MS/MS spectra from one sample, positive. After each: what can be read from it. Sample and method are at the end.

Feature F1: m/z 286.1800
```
120.080;3 [C8H10N+]
134.096;3 [C9H12N+]
158.097;4 [C11H12N+]
165.078;3 [C9H11NO2+•]
166.086;2 [C9H12NO2+]
179.093;4 [C10H13NO2+•]
192.101;8 [C11H14NO2+]
195.105;4 [C14H13N+•]
197.120;3 [C14H15N+•]
203.094;6 [C12H13NO2+•]
210.128;3 [C15H16N+]
212.142;3 [C15H18N+]
216.102;3 [C13H14NO2+]
218.118;3 [C13H16NO2+]
226.159;3 [C16H20N+]
238.123;3 [C16H16NO+]
256.133;13 [C16H18NO2+]
257.134;2
270.149;8 [C17H20NO2+]
271.156;8 [C17H21NO2+•]
272.201;4
286.180;100 [C18H24NO2+ (precursor)]
```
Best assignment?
Ion formula C18H24NO2+; adduct and structure open. Confidence 0.94. Retention time: 400 s.

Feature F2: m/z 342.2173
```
95.061;15 [C5H7N2+]
121.101;8
213.127;6 [C15H17O+]
230.154;8 [C15H20NO+]
324.207;100 [C20H26N3O+]
325.210;21
342.217;7 [C20H28N3O2+ (precursor)]
```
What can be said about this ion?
C20H28N3O2+; most likely C20H27N3O2 as [M+H]+. No structure assigned. Confidence 0.82. Retention time: 406 s.

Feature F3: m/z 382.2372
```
91.055;2 [C7H7+]
93.070;3 [C7H9+]
103.055;2 [C8H7+]
105.070;2 [C8H9+]
107.049;5 [C7H7O+]
110.060;1 [C6H8NO+]
119.085;4 [C9H11+]
121.065;29 [C8H9O+]
122.068;3
131.086;2 [C10H11+]
136.076;3 [C8H10NO+]
145.101;1 [C11H13+]
171.117;2 [C13H15+]
173.132;6 [C13H17+]
185.132;3 [C14H17+]
186.091;2 [C12H12NO+]
187.148;2 [C14H19+]
230.154;4 [C15H20NO+]
262.180;4 [C16H24NO2+]
380.272;2
382.237;100 [C24H32NO3+ (precursor)]
```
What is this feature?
Ion formula C24H32NO3+; adduct and structure open. Confidence 0.95. Retention time: 402 s.

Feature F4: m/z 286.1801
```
105.070;2 [C8H9+]
119.086;2 [C9H11+]
120.080;3 [C8H10N+]
136.075;2 [C8H10NO+]
158.097;3 [C11H12N+]
164.107;3 [C10H14NO+]
165.078;5 [C9H11NO2+•]
179.094;4 [C10H13NO2+•]
192.102;9 [C11H14NO2+]
195.104;10 [C14H13N+•]
197.120;2 [C14H15N+•]
203.094;6 [C12H13NO2+•]
210.128;5 [C15H16N+]
212.141;2
216.101;3 [C13H14NO2+]
238.123;6 [C16H16NO+]
256.133;14 [C16H18NO2+]
270.149;9 [C17H20NO2+]
271.157;7 [C17H21NO2+•]
272.201;6
284.129;3
286.180;100 [C18H24NO2+ (precursor)]
```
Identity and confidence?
Ion formula C18H24NO2+; adduct and structure open. Confidence 0.94. Retention time: 401 s.

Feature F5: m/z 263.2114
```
93.070;5 [C7H9+]
95.061;24 [C5H7N2+]
105.070;6 [C8H9+]
107.086;5 [C8H11+]
131.084;4 [C10H11+]
145.102;5
216.175;6 [C15H22N+]
231.185;27 [C15H23N2+]
232.188;5
261.195;10
263.212;100 [C16H27N2O+ (precursor)]
```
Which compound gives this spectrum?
Ion formula C16H27N2O+; adduct and structure open. Confidence 0.97. Retention time: 419 s.

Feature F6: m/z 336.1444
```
93.070;17 [C7H9+]
105.070;29 [C8H9+]
107.086;22 [C8H11+]
110.024;24 [C5H4NO2+]
119.086;18 [C9H11+]
121.101;13
135.117;29
137.096;14 [C9H13O+]
147.117;17 [C11H15+]
152.119;27
154.049;14 [C7H8NO3+]
165.127;34 [C11H17O+]
184.024;13 [C7H6NO5+]
230.081;22 [C13H12NO3+]
233.117;44 [C14H17O3+]
276.086;20 [C14H14NO5+]
288.159;30
290.138;18 [C16H20NO4+]
318.133;45 [C17H20NO5+]
334.165;17
334.201;14
336.144;100 [C17H22NO6+ (precursor)]
```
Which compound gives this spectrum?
C17H22NO6+; most likely C17H21NO6 as [M+H]+. No structure assigned. Confidence 0.85. Retention time: 412 s.

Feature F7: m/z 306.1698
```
81.070;7 [C6H9+]
93.070;9 [C7H9+]
105.070;5 [C8H9+]
107.086;9 [C8H11+]
119.086;8 [C9H11+]
124.039;15 [C6H6NO2+]
135.117;22
137.096;4 [C9H13O+]
137.132;7 [C10H17+]
152.070;5 [C8H10NO2+]
161.132;14 [C12H17+]
171.117;4 [C13H15+]
185.132;9 [C14H17+]
189.127;8 [C13H17O+]
231.138;6 [C15H19O2+]
242.154;9 [C16H20NO+]
260.164;12 [C16H22NO2+]
288.160;57 [C17H22NO3+]
288.196;14
289.164;10
304.156;7
306.170;100 [C17H24NO4+ (precursor)]
```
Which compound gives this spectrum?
Ion formula C17H24NO4+; adduct and structure open. Confidence 0.98. Retention time: 414 s.

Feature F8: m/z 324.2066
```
95.061;15 [C5H7N2+]
105.070;2 [C8H9+]
112.087;3 [C5H10N3+]
119.085;1 [C9H11+]
121.101;1
143.085;1 [C11H11+]
157.101;2 [C12H13+]
159.117;3 [C12H15+]
171.080;1 [C12H11O+]
171.116;2 [C13H15+]
185.132;4 [C14H17+]
187.112;2 [C13H15O+]
213.127;8 [C15H17O+]
216.113;3 [C12H14N3O+]
230.154;17 [C15H20NO+]
231.157;3
242.154;2 [C16H20NO+]
296.212;2 [C19H26N3+]
304.154;3
306.197;2 [C20H24N3+]
322.165;8
324.207;100 [C20H26N3O+ (precursor)]
```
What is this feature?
Ion formula C20H26N3O+; adduct and structure open. Confidence 0.98. Retention time: 401 s.

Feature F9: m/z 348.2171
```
93.070;6 [C7H9+]
105.070;6 [C8H9+]
107.086;4 [C8H11+]
119.086;4 [C9H11+]
121.101;7
135.117;4
145.101;4 [C11H13+]
152.071;4 [C8H10NO2+]
161.133;13 [C12H17+]
173.133;8 [C13H17+]
185.132;7 [C14H17+]
213.127;4 [C15H17O+]
218.190;6 [C15H24N+]
242.155;7 [C16H20NO+]
243.158;6 [C13H23O4+]
246.185;8 [C16H24NO+]
274.180;7 [C17H24NO2+]
288.160;5 [C17H22NO3+]
318.169;6 [C18H24NO4+]
346.221;9
346.254;6
348.217;100 [C20H30NO4+ (precursor)]
```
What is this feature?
Ion formula C20H30NO4+; adduct and structure open. Confidence 0.99. Retention time: 417 s.

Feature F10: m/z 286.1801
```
105.070;2 [C8H9+]
119.086;3 [C9H11+]
120.081;2 [C8H10N+]
158.096;3 [C11H12N+]
165.078;4 [C9H11NO2+•]
179.094;3 [C10H13NO2+•]
192.101;9 [C11H14NO2+]
193.107;2
195.105;5 [C14H13N+•]
203.093;4 [C12H13NO2+•]
210.127;3 [C15H16N+]
216.102;3 [C13H14NO2+]
226.158;2 [C16H20N+]
238.124;3
242.154;3 [C16H20NO+]
256.133;12 [C16H18NO2+]
257.135;2
270.149;8 [C17H20NO2+]
271.155;6 [C17H21NO2+•]
272.161;2
284.128;2
286.180;100 [C18H24NO2+ (precursor)]
```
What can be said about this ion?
Ion formula C18H24NO2+; adduct and structure open. Confidence 0.94. Retention time: 403 s.

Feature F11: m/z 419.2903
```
121.101;18
162.091;4 [C10H12NO+]
189.127;4 [C13H17O+]
203.143;12 [C14H19O+]
230.154;5 [C15H20NO+]
231.138;10 [C15H19O2+]
242.154;13 [C16H20NO+]
270.222;4 [C19H28N+]
296.201;6
298.217;22 [C20H28NO+]
299.220;5
314.211;29 [C20H28NO2+]
315.215;6
324.196;8 [C21H26NO2+]
342.206;7 [C21H28NO3+]
401.280;87 [C24H37N2O3+]
402.283;22
403.288;4
419.290;100 [C24H39N2O4+ (precursor)]
```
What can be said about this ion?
Ion formula C24H39N2O4+; adduct and structure open. Confidence 0.94. Retention time: 404 s.

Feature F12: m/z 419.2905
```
119.086;5 [C9H11+]
121.101;17
177.088;19
203.143;13 [C14H19O+]
207.099;7
230.154;6 [C15H20NO+]
231.138;10 [C15H19O2+]
242.154;12 [C16H20NO+]
244.170;4 [C16H22NO+]
283.151;13
296.201;5
298.216;23 [C20H28NO+]
299.220;5
314.211;27 [C20H28NO2+]
315.215;5
324.196;8 [C21H26NO2+]
342.207;7 [C21H28NO3+]
359.204;5
401.279;79 [C24H37N2O3+]
402.282;19
403.223;6
419.290;100 [C24H39N2O4+ (precursor)]
```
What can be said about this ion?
Ion formula C24H39N2O4+; adduct and structure open. Confidence 0.94. Retention time: 408 s.

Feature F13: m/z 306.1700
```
81.070;5 [C6H9+]
93.070;9 [C7H9+]
95.086;3 [C7H11+]
105.070;4 [C8H9+]
107.086;9 [C8H11+]
119.086;6 [C9H11+]
124.039;15 [C6H6NO2+]
135.117;22
137.096;4 [C9H13O+]
137.132;6 [C10H17+]
161.132;5 [C12H17+]
171.116;4 [C13H15+]
185.133;8 [C14H17+]
189.128;6 [C13H17O+]
214.159;4 [C15H20N+]
231.139;6
242.154;8 [C16H20NO+]
260.164;13 [C16H22NO2+]
288.159;55 [C17H22NO3+]
289.163;10
304.154;5
306.170;100 [C17H24NO4+ (precursor)]
```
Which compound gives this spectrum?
Ion formula C17H24NO4+; adduct and structure open. Confidence 0.99. Retention time: 411 s.

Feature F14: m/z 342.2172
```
81.070;3 [C6H9+]
93.070;3 [C7H9+]
95.061;18 [C5H7N2+]
105.070;3 [C8H9+]
107.086;2 [C8H11+]
112.087;8 [C5H10N3+]
119.086;6 [C9H11+]
121.101;17
133.101;3 [C10H13+]
145.101;2 [C11H13+]
159.116;3 [C12H15+]
161.132;2 [C12H17+]
175.148;6 [C13H19+]
185.132;3 [C14H17+]
188.082;11 [C10H10N3O+]
203.143;8 [C14H19O+]
213.127;5 [C15H17O+]
230.153;6 [C15H20NO+]
324.207;48 [C20H26N3O+]
325.210;11
326.221;4
342.217;100 [C20H28N3O2+ (precursor)]
```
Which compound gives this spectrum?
C20H28N3O2+; most likely C20H27N3O2 as [M+H]+. No structure assigned. Confidence 0.81. Retention time: 401 s.

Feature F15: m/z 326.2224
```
95.061;21 [C5H7N2+]
96.045;2 [C5H6NO+]
105.070;2 [C8H9+]
107.086;2 [C8H11+]
112.087;1 [C5H10N3+]
119.086;2 [C9H11+]
135.117;2
147.117;4 [C11H15+]
162.102;2 [C9H12N3+]
173.133;1 [C13H17+]
174.102;1 [C10H12N3+]
190.097;2 [C10H12N3O+]
191.105;2
202.134;2 [C12H16N3+]
215.142;1 [C15H19O+]
230.154;1 [C15H20NO+]
232.170;5 [C15H22NO+]
244.170;4 [C16H22NO+]
308.212;24 [C20H26N3+]
309.215;5
324.207;12
326.222;100 [C20H28N3O+ (precursor)]
```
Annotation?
Ion formula probably C20H28N3O+. Confidence 0.81. Retention time: 409 s.

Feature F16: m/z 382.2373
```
91.055;2 [C7H7+]
93.070;3 [C7H9+]
103.055;2 [C8H7+]
105.070;3 [C8H9+]
107.049;5 [C7H7O+]
110.060;2 [C6H8NO+]
119.085;3 [C9H11+]
121.065;29 [C8H9O+]
122.068;2
131.085;2 [C10H11+]
136.076;3 [C8H10NO+]
138.091;2 [C8H12NO+]
145.101;2 [C11H13+]
171.116;2 [C13H15+]
173.132;6 [C13H17+]
185.132;3 [C14H17+]
187.148;2 [C14H19+]
230.154;4 [C15H20NO+]
262.180;4 [C16H24NO2+]
379.270;3
380.273;8
382.237;100 [C24H32NO3+ (precursor)]
```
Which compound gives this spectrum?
Ion formula C24H32NO3+; adduct and structure open. Confidence 0.95. Retention time: 404 s.

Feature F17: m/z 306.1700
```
81.070;11 [C6H9+]
91.054;6 [C7H7+]
93.070;15 [C7H9+]
95.086;10 [C7H11+]
105.070;13 [C8H9+]
107.085;22 [C8H11+]
119.085;21 [C9H11+]
121.101;15
133.101;8 [C10H13+]
147.080;13 [C10H11O+]
149.132;27 [C11H17+]
161.133;7 [C12H17+]
175.074;7 [C11H11O2+]
204.102;11 [C12H14NO2+]
231.138;10 [C15H19O2+]
236.093;5
250.107;61 [C13H16NO4+]
251.110;9
260.165;13 [C16H22NO2+]
288.159;13 [C17H22NO3+]
304.154;11
306.170;100 [C17H24NO4+ (precursor)]
```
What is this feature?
C17H24NO4+; most likely C17H23NO4 as [M+H]+. No structure assigned. Confidence 0.84. Retention time: 405 s.
Structure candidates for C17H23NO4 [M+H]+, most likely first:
CC1=CC2CC3(O)C(=CC(=O)N3CC(=O)O)C(C)(C)C2CC1 0.15
Iqalisetin A, CC1NC(=O)C(=C(O)C2C(C)C=CC3CC(O)CCC32)C1=O 0.09
other 0.76

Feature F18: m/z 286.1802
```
105.070;6 [C8H9+]
107.086;4 [C8H11+]
146.096;5 [C10H12N+]
147.116;3 [C11H15+]
164.107;3 [C10H14NO+]
192.102;25 [C11H14NO2+]
193.108;5 [C11H15NO2+•]
194.117;4 [C11H16NO2+]
212.144;4
242.154;11 [C16H20NO+]
256.132;6 [C16H18NO2+]
270.149;3 [C17H20NO2+]
270.185;14
284.165;12
286.180;100 [C18H24NO2+ (precursor)]
```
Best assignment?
Ion formula C18H24NO2+; adduct and structure open. Confidence 0.97. Retention time: 413 s.

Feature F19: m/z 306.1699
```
81.070;8 [C6H9+]
93.070;11 [C7H9+]
95.086;6 [C7H11+]
105.070;5 [C8H9+]
107.086;11 [C8H11+]
119.085;10 [C9H11+]
124.039;17 [C6H6NO2+]
133.101;5 [C10H13+]
135.117;23
137.133;7 [C10H17+]
161.132;7 [C12H17+]
171.116;5 [C13H15+]
185.133;9 [C14H17+]
189.127;8 [C13H17O+]
231.137;5 [C15H19O2+]
242.153;8 [C16H20NO+]
260.164;13 [C16H22NO2+]
288.159;55 [C17H22NO3+]
288.194;5
289.163;10
304.154;6
306.170;100 [C17H24NO4+ (precursor)]
```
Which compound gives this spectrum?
Ion formula C17H24NO4+; adduct and structure open. Confidence 0.99. Retention time: 412 s.

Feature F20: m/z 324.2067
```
95.061;19 [C5H7N2+]
105.070;2 [C8H9+]
112.087;3 [C5H10N3+]
143.086;2 [C11H11+]
157.101;2 [C12H13+]
159.117;2 [C12H15+]
171.081;2 [C12H11O+]
171.117;2 [C13H15+]
185.132;5 [C14H17+]
213.127;9 [C15H17O+]
214.130;2
216.113;4 [C12H14N3O+]
224.143;1 [C16H18N+]
230.154;20 [C15H20NO+]
231.157;3
242.154;2 [C16H20NO+]
296.212;2 [C19H26N3+]
304.155;2
306.197;2 [C20H24N3+]
308.176;1 [C19H22N3O+]
322.164;4
324.207;100 [C20H26N3O+ (precursor)]
```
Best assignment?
Ion formula C20H26N3O+; adduct and structure open. Confidence 0.98. Retention time: 402 s.

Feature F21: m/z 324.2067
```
93.070;4 [C7H9+]
95.061;60 [C5H7N2+]
96.045;4 [C5H6NO+]
105.070;6 [C8H9+]
107.086;5 [C8H11+]
112.087;6 [C5H10N3+]
119.086;5 [C9H11+]
135.117;4
138.092;4 [C8H12NO+]
147.117;10 [C11H15+]
173.132;4 [C13H17+]
185.133;5 [C14H17+]
190.097;6 [C10H12N3O+]
191.105;3
202.134;5 [C12H16N3+]
213.127;9 [C15H17O+]
230.154;15 [C15H20NO+]
232.169;11 [C15H22NO+]
244.170;10 [C16H22NO+]
308.212;53
309.215;4
324.207;100 [C20H26N3O+ (precursor)]
```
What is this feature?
Ion formula probably C20H26N3O+. Confidence 0.76. Retention time: 406 s.

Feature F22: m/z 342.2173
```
95.061;16 [C5H7N2+]
121.101;8
213.127;6 [C15H17O+]
230.154;8 [C15H20NO+]
324.207;100 [C20H26N3O+]
325.210;22
342.217;6 [C20H28N3O2+ (precursor)]
```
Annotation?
C20H28N3O2+; most likely C20H27N3O2 as [M+H]+. No structure assigned. Confidence 0.82. Retention time: 408 s.

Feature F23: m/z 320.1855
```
93.070;23 [C7H9+]
105.070;15 [C8H9+]
107.086;14 [C8H11+]
108.045;41 [C6H6NO+]
119.086;17 [C9H11+]
121.101;12
135.117;31
137.071;8
143.085;14 [C11H11+]
145.101;7 [C11H13+]
147.117;19 [C11H15+]
154.050;43 [C7H8NO3+]
159.116;9 [C12H15+]
183.076;25
185.133;15 [C14H17+]
200.107;13 [C13H14NO+]
242.154;25 [C16H20NO+]
246.113;6 [C14H16NO3+]
260.165;12 [C16H22NO2+]
288.159;100 [C17H22NO3+]
289.163;17
318.169;13
```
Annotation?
Ion formula probably C18H26NO4+. Confidence 0.81. Retention time: 414 s.

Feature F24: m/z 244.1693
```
146.060;3 [C9H8NO+]
150.091;3 [C9H12NO+]
160.076;8 [C10H10NO+]
161.083;15 [C10H11NO+•]
214.123;8 [C14H16NO+]
228.139;12 [C15H18NO+]
229.145;6 [C15H19NO+•]
242.188;6
244.169;100 [C16H22NO+ (precursor)]
```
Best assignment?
C16H22NO+; most likely C16H21NO as [M+H]+. No structure assigned. Confidence 0.73. Retention time: 402 s.

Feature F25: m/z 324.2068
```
93.070;4 [C7H9+]
95.061;70 [C5H7N2+]
96.045;4 [C5H6NO+]
105.070;7 [C8H9+]
107.086;6 [C8H11+]
112.087;6 [C5H10N3+]
119.086;6 [C9H11+]
135.117;5
147.117;13 [C11H15+]
162.102;4 [C9H12N3+]
173.132;4 [C13H17+]
185.132;5 [C14H17+]
190.097;7 [C10H12N3O+]
191.105;5
202.133;5 [C12H16N3+]
213.127;8 [C15H17O+]
230.154;13 [C15H20NO+]
232.170;14 [C15H22NO+]
244.169;12 [C16H22NO+]
308.212;66
309.215;6
324.207;100 [C20H26N3O+ (precursor)]
```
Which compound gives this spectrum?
Ion formula probably C20H26N3O+. Confidence 0.76. Retention time: 407 s.

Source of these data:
Organism: Dysidea (sponge)
Sample metadata: extract: dichloromethane-methanol (1:1); material: frozen sponge tissue; method: C18 reversed phase, positive ESI, Bruker ImpactII Qq-TOF; setting: Solomon Islands
Title: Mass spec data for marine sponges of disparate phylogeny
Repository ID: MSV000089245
